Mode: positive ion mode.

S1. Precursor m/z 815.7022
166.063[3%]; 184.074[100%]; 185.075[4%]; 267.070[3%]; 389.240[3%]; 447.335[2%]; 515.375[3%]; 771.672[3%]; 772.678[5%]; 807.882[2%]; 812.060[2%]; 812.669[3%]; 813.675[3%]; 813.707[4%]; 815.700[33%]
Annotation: [M+H]+ of SM 42:1;O2, C47H95N2O6P (rule-based lipid annotation). RT = 8.2 min.
Peak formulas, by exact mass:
184.074 C5H15NO4P+
815.700 C47H96N2O6P+ precursor

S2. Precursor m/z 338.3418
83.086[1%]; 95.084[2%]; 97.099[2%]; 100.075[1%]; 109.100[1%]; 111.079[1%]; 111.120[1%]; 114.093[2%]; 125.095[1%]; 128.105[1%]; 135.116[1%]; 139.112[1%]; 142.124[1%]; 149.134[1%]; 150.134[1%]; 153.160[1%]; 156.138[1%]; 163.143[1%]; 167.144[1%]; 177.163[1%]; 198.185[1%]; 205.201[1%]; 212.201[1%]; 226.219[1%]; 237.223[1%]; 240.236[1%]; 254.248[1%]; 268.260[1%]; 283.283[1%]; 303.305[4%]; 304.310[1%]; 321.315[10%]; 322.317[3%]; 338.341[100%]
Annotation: Likely formula C22H43NO ([M+H]+, ion C22H44NO+). Class: Fatty Acyls. RT = 8.3 min.
Peak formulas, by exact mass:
83.086 C6H11+
100.075 C5H10NO+
109.100 C8H13+
125.095 C8H13O+
135.116 C10H15+
139.112 C9H15O+
156.138 C9H18NO+
177.163 C13H21+
198.185 C12H24NO+
212.201 C13H26NO+
237.223 C16H29O+
254.248 C16H32NO+ loss of C6H12
303.305 C22H39+ loss of H2O + NH3
321.315 C22H41O+ loss of NH3
338.341 C22H44NO+ precursor

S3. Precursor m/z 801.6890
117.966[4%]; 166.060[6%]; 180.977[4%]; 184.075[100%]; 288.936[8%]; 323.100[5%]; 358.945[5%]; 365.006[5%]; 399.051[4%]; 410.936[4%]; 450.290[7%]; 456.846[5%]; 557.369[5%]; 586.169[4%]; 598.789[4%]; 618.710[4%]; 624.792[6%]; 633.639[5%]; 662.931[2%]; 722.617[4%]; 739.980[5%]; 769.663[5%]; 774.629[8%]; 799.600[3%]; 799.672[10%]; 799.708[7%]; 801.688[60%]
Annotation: Fragments are those of a sphingomyelin. Mass fits SM 41:1;O2, C46H93N2O6P, as [M+H]+. RT = 7.8 min.
Peak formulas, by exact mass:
184.075 C12H10NO+
769.663 C45H90N2O5P+ loss of CH4O
801.688 C46H94N2O6P+ precursor

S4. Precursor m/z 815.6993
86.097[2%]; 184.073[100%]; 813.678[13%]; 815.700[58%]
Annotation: [M+H]+ of SM 42:1;O2, C47H95N2O6P (rule-based lipid annotation). RT = 7.7 min.
Peak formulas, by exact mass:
184.073 C5H15NO4P+
815.700 C47H96N2O6P+ precursor

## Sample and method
Acquired on: maXis
Sample: run type: blank; method: C18 reverse phase, ESI positive, maXis
Data set: Children Saliva
Accession: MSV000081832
